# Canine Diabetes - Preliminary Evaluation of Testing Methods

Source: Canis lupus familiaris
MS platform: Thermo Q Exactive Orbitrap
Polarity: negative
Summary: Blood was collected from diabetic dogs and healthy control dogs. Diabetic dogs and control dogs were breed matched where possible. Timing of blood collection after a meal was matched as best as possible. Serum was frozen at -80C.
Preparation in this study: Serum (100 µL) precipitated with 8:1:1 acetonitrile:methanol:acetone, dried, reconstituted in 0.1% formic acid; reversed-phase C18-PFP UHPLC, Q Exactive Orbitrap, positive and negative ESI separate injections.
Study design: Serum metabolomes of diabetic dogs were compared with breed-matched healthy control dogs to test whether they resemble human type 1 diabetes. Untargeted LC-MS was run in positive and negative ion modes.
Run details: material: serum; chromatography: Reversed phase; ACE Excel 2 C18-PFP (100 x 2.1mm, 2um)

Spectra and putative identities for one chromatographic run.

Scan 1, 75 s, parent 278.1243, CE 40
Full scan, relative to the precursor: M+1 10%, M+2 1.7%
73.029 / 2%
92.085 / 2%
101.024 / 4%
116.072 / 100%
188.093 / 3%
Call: Composition C11H20NO7-; not identified further. Estimated probability 1.00.
Annotated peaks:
116.072 = C5H10NO2-
101.024 = C4H5O3-

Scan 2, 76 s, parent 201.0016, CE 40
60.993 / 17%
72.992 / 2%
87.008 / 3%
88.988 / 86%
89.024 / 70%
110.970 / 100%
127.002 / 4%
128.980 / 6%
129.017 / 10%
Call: Composition C5H6NaO7-; not identified further. This ion alone may not settle the call. Estimated probability 0.98.
Annotated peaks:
129.017 = C3H6NaO4-
128.980 = C2H2NaO5-
110.970 = C2NaO4-
89.024 = C3H5O3-
88.988 = C2HO4-
60.993 = CHO3-

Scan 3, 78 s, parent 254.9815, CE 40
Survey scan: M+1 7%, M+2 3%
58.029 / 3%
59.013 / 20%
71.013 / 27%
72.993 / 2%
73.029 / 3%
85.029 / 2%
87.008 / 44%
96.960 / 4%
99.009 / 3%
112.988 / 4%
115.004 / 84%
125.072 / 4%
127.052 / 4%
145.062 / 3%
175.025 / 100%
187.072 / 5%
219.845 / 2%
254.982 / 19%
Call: Ion C6H7O9S-, likely [M-H]- of C6H8O9S; structure open. Estimated probability 0.99.
Candidates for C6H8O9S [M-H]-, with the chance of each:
0.17 ascorbic acid 2-sulfate, O=C1OC(C(O)CO)C(O)=C1OS(=O)(=O)O
0.13 Ascorbic acid 3-sulfate, O=C1OC(C(O)CO)C(OS(=O)(=O)O)=C1O
0.70 none of these
Annotated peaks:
254.982 = precursor
175.025 = C6H7O6-
115.004 = C4H3O4-
87.008 = C3H3O3-
71.013 = C3H3O2-
59.013 = C2H3O2-

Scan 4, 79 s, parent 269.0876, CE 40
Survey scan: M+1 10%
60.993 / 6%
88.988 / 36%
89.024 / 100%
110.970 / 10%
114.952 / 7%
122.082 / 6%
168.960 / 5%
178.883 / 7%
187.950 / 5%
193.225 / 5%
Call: Composition C9H17O9-; not identified further. This ion alone may not settle the call. Estimated probability 0.95.
Annotated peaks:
89.024 = C3H5O3-
88.988 = C2HO4-
60.993 = CHO3-

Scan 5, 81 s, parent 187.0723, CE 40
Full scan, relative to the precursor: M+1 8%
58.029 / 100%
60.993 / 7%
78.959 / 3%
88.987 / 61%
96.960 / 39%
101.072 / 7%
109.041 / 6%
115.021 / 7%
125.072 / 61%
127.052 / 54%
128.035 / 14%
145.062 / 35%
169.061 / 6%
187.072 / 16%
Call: Composition C7H11N2O4-; not identified further. Class: Carboxylic acids and derivatives. Estimated probability 1.00.
Annotated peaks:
187.072 = precursor
169.061 = C7H9N2O3-
145.062 = C5H9N2O3-
128.035 = C5H6NO3-
127.052 = C5H7N2O2-
125.072 = C6H9N2O-
109.041 = C5H5N2O-
101.072 = C4H9N2O-
88.987 = C2HO4-
60.993 = CHO3-
58.029 = C2H4NO-

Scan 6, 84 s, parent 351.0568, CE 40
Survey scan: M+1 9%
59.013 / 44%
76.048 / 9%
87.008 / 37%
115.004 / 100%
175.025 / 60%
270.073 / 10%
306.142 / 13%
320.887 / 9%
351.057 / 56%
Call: Composition C12H15O12-; not identified further. Estimated probability 1.00.
Annotated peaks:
351.057 = precursor
175.025 = C6H7O6-
115.004 = C4H3O4-
87.008 = C3H3O3-
59.013 = C2H3O2-

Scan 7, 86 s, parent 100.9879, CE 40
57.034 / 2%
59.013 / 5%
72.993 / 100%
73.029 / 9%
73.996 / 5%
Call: Ion C3HO4-, likely [M-H]- of C3H2O4; structure open. Estimated probability 0.92.
Candidates, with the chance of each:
0.13 4-hydroxyoxetane-2,3-dione, O=C1OC(O)C1=O as [M-H]-
0.09 2,3-Dioxopropanoic acid, O=CC(=O)C(=O)O as [M-H]-
0.06 2,5,6-trioxatricyclo[2.1.1.01,4]hexan-3-ol, OC1OC23OC12O3 as [M-H]-
0.04 formyl 2-oxoacetate, O=COC(=O)C=O as [M-H]-
0.03 Tartronic acid, O=C(O)C(O)C(=O)O as [M-H-H2O]-
0.65 none of these
Annotated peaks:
72.993 = C2HO3-

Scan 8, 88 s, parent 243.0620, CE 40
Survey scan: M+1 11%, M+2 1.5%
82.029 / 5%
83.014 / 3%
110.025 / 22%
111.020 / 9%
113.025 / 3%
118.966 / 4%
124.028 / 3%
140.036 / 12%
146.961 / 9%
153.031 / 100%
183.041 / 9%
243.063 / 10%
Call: Neutral formula C9H12N2O6 ([M-H]-); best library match Pseudouridine, SMILES OCC1OC(c2cnc(O)nc2O)C(O)C1O.
Annotated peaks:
243.063 = precursor
183.041 = C7H7N2O4-
153.031 = C6H5N2O3-
140.036 = C6H6NO3-
111.020 = C4H3N2O2- (piece *c1cnc(O)nc1O)
110.025 = C5H4NO2-

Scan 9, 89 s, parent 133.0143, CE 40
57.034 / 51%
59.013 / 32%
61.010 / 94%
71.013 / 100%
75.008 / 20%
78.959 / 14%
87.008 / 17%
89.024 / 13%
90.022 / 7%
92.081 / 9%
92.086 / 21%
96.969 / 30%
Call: Composition C4H5O5-; not identified further. Estimated probability 1.00.
Annotated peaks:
89.024 = C3H5O3-
87.008 = C3H3O3-
75.008 = C2H3O3-
71.013 = C3H3O2-
59.013 = C2H3O2-

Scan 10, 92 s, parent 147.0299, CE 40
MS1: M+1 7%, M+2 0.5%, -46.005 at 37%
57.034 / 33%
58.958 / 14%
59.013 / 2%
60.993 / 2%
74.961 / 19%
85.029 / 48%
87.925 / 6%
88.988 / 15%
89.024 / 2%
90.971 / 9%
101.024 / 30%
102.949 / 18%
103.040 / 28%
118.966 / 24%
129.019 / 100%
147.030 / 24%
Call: Composition C5H7O5-; not identified further. Estimated probability 1.00.
Annotated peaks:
147.030 = precursor
129.019 = C5H5O4-
103.040 = C4H7O3-
101.024 = C4H5O3-
88.988 = C2HO4-
85.029 = C4H5O2-
57.034 = C3H5O-

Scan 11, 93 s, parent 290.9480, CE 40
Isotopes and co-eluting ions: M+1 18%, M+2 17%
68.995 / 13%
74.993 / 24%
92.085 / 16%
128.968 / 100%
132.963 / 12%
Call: Unknown.

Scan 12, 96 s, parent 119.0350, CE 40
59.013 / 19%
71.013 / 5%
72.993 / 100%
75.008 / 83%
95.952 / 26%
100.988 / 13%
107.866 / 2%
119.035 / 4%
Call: Composition C4H7O4-; not identified further. Estimated probability 1.00.
Annotated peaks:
119.035 = precursor
75.008 = C2H3O3-
72.993 = C2HO3-
71.013 = C3H3O2-
59.013 = C2H3O2-
